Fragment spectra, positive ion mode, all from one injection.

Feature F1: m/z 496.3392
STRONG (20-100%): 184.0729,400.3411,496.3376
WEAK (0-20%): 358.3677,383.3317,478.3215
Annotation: Composition C24H51NO7P+; not identified further. Likely class: Glycerophospholipids. It comes off at 82 s.
Fragment ions: 184.0729: C5H15NO4P+; 358.3677: C22H48NO2+ (C2H3O5P lost); 400.3411: C23H46NO4+ (CH5O3P lost); 496.3376: C24H51NO7P+ (precursor)

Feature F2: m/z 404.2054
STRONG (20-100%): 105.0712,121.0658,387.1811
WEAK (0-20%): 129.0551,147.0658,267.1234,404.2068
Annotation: Ion C22H30NO6+, likely [M+NH4]+ of C22H26O6; structure open. It comes off at 29 s.
Fragment ions: 105.0712: C8H9+; 121.0658: C8H9O+; 129.0551: C6H9O3+; 147.0658: C6H11O4+; 267.1234: C14H19O5+ (C8H11NO lost); 387.1811: C22H27O6+ (NH3 lost); 404.2068: C22H30NO6+ (precursor)
Candidates for C22H26O6 [M+NH4]+, with the chance of each: Cc1ccc(C2OC3COC(c4ccc(C)cc4)OC3C(C(O)CO)O2)cc1 (0.47); Cc1cccc(C2OC3COC(c4cccc(C)c4)OC3C(C(O)CO)O2)c1 (0.06); Cc1ccccc1C1OC2COC(c3ccccc3C)OC2C(C(O)CO)O1 (0.05); Cc1ccc(C2OCC(C3OC(c4ccc(C)cc4)OC3C(O)CO)O2)cc1 (0.04); not listed (0.38)

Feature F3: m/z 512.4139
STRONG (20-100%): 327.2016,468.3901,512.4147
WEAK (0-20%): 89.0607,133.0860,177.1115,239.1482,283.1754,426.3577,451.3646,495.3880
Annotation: Ion C26H58NO8+, likely [M+NH4]+ of C26H54O8; structure open. Likely class: Organooxygen compounds. It comes off at 96 s.
Fragment ions: 89.0607: C4H9O2+; 133.0860: C6H13O3+; 177.1115: C8H17O4+; 239.1482: C10H23O6+; 283.1754: C12H27O7+; 327.2016: C14H31O8+ (C12H27N lost); 426.3577: C25H48NO4+ (CH10O4 lost); 451.3646: C24H51O7+ (C2H7NO lost); 495.3880: C26H55O8+ (NH3 lost); 512.4147: C26H58NO8+ (precursor)
Candidates for C26H54O8 [M+NH4]+, with the chance of each: Dodecylheptaglycol, CCCCCCCCCCCCOCCOCCOCCOCCOCCOCCOCCO (0.18); CCCCCCCCCCC(C)OCCOCCOCCOCCOCCOCCOCCO (in silico) (0.07); CCCCCCCC(CCCC)OCCOCCOCCOCCOCCOCCOCCO (0.06); not listed (0.69)

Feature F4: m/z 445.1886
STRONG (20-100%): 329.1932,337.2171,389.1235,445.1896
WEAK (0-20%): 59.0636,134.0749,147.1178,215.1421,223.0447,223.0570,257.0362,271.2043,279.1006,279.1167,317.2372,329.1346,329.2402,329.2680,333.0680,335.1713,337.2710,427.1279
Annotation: No confident match or formula. It comes off at 97 s.

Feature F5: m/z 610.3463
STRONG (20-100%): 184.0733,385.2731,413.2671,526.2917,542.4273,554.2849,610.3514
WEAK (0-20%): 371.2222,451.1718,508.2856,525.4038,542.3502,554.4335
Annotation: Fragments are those of a phosphatidylcholine. Mass fits PC 24:6, C32H52NO8P, as [M+H]+. It comes off at 78 s.
Fragment ions: 184.0733: C5H15NO4P+; 508.2856: C27H43NO6P+ (C5H10O2 lost); 526.2917: C27H45NO7P+ (C5H8O lost); 554.2849: C28H45NO8P+ (C4H8 lost); 610.3514: C32H53NO8P+ (precursor)

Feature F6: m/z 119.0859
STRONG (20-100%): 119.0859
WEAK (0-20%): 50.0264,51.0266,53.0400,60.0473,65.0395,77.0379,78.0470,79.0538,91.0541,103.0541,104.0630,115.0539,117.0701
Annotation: Composition C9H11+; not identified further. It comes off at 43 s.
Fragment ions: 53.0400: C4H5+ (C5H6 lost); 65.0395: C5H5+ (C4H6 lost); 77.0379: C6H5+ (C3H6 lost); 79.0538: C6H7+ (C3H4 lost); 91.0541: C7H7+ (C2H4 lost); 103.0541: C8H7+ (CH4 lost); 119.0859: C9H11+ (precursor)

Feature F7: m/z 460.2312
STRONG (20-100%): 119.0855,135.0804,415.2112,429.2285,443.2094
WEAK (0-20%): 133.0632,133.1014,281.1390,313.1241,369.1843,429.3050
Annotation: Ion C25H34NO7+, likely [M+NH4]+ of C25H30O7; structure open. It comes off at 46 s.
Fragment ions: 119.0855: C9H11+; 133.1014: C10H13+; 135.0804: C9H11O+; 281.1390: C15H21O5+ (C10H13NO2 lost); 313.1241: C22H17O2+ (C3H17NO5 lost); 415.2112: C24H31O6+ (CH3NO lost); 443.2094: C25H31O7+ (NH3 lost)

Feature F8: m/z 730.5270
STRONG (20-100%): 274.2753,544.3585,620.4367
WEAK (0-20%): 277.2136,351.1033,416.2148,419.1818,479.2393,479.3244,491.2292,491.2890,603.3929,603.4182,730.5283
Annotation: Unknown. It comes off at 63 s.

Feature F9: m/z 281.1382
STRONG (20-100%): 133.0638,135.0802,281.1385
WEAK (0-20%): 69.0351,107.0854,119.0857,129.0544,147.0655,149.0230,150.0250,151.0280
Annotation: Composition C15H21O5+; not identified further. It comes off at 44 s.
Fragment ions: 107.0854: C8H11+ (C7H10O5 lost); 119.0857: C9H11+ (C6H10O5 lost); 129.0544: C6H9O3+ (C9H12O2 lost); 135.0802: C9H11O+ (C6H10O4 lost); 147.0655: C6H11O4+ (C9H10O lost); 149.0230: C8H5O3+ (C7H16O2 lost); 281.1385: C15H21O5+ (precursor)

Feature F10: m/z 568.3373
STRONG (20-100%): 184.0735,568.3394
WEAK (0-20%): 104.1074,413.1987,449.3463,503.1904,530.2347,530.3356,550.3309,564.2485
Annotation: Level 3: LPC 22:6 | C30H50NO7P | [M+H]+. It comes off at 75 s.
Fragment ions: 104.1074: C5H14NO+; 184.0735: C5H15NO4P+; 550.3309: C30H49NO6P+ (H2O lost); 568.3394: C30H51NO7P+ (precursor)

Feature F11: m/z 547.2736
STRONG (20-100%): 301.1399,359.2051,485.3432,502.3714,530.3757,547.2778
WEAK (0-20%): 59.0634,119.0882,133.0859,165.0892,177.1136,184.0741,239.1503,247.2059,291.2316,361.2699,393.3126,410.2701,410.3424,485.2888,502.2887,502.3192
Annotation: No annotation. It comes off at 85 s.

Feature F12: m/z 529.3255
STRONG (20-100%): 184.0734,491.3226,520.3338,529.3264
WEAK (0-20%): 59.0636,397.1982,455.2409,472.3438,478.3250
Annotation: Unassigned. It comes off at 73 s.

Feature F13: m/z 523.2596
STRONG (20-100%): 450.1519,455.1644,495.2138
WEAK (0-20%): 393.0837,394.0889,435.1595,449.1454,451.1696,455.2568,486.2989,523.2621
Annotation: Not annotated. It comes off at 55 s.

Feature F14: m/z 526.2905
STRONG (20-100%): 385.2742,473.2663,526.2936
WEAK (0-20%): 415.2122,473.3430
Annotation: LPE 22:6, C27H44NO7P, [M+H]+; lysophosphatidylethanolamine by its class-specific fragments. It comes off at 68 s.
Fragment ions: 385.2742: C25H37O3+ (C2H8NO4P lost); 473.2663: C24H42O7P+ (C3H3N lost); 526.2936: C27H45NO7P+ (precursor)

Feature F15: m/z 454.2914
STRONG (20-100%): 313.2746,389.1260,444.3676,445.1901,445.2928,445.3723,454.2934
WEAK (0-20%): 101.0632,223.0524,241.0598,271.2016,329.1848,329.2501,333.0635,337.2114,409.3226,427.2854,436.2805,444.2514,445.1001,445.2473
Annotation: Lipid: LPE 16:0 (C21H44NO7P, [M+H]+). It comes off at 97 s.
Fragment ions: 223.0524: C11H12O3P+; 313.2746: C19H37O3+ (C2H8NO4P lost); 427.2854: C20H44O7P+ (HCN lost); 436.2805: C21H43NO6P+ (H2O lost); 454.2934: C21H45NO7P+ (precursor)

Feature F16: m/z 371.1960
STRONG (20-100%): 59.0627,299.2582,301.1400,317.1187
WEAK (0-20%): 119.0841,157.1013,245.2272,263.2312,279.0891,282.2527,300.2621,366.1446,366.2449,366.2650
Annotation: Unassigned. It comes off at 67 s.

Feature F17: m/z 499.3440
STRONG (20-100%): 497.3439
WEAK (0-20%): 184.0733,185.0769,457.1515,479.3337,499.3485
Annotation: No confident match or formula. It comes off at 98 s.

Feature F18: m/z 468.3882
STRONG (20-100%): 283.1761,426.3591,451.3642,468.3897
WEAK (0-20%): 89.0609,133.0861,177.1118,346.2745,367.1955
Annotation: Ion C24H54NO7+, likely [M+NH4]+ of C24H50O7; structure open. Likely class: Organooxygen compounds. It comes off at 96 s.
Fragment ions: 283.1761: C12H27O7+ (C12H27N lost); 451.3642: C24H51O7+ (NH3 lost); 468.3897: C24H54NO7+ (precursor)
Candidates for C24H50O7 [M+NH4]+, with the chance of each: Hexaethylene glycol monododecyl ether, CCCCCCCCCCCCOCCOCCOCCOCCOCCOCCO (0.45); CCCCCCCCCCC(C)OCCOCCOCCOCCOCCOCCO (in silico) (0.04); CCCCCCCC(CCCC)OCCOCCOCCOCCOCCOCCO (0.03); not listed (0.48)

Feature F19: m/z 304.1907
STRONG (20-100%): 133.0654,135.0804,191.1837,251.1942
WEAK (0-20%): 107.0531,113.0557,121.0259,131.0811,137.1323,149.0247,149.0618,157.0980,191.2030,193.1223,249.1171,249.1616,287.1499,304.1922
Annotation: Composition C18H26NO3+; not identified further. It comes off at 74 s.
Fragment ions: 133.0654: C9H9O+ (C9H17NO2 lost); 135.0804: C9H11O+ (C9H15NO2 lost); 137.1323: C10H17+ (C8H9NO3 lost); 149.0247: C8H5O3+ (C10H21N lost); 193.1223: C12H17O2+ (C6H9NO lost); 304.1922: C18H26NO3+ (precursor)

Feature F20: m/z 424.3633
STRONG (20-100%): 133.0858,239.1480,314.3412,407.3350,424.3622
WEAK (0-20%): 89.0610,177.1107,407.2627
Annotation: Composition C22H50NO6+; not identified further. Likely class: Organooxygen compounds. It comes off at 100 s.
Fragment ions: 239.1480: C10H23O6+ (C12H27N lost); 314.3412: C20H44NO+ (C2H6O5 lost); 407.3350: C22H47O6+ (NH3 lost); 424.3622: C22H50NO6+ (precursor)

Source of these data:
Organism: Mus musculus
Sample metadata: material: retinal tissue; method: QTOF positive mode; sex: male; genotype: ABCA1/ABCG1 double knockout, RPE specific (Tyrosinase Cre); time: 1 year old
Project: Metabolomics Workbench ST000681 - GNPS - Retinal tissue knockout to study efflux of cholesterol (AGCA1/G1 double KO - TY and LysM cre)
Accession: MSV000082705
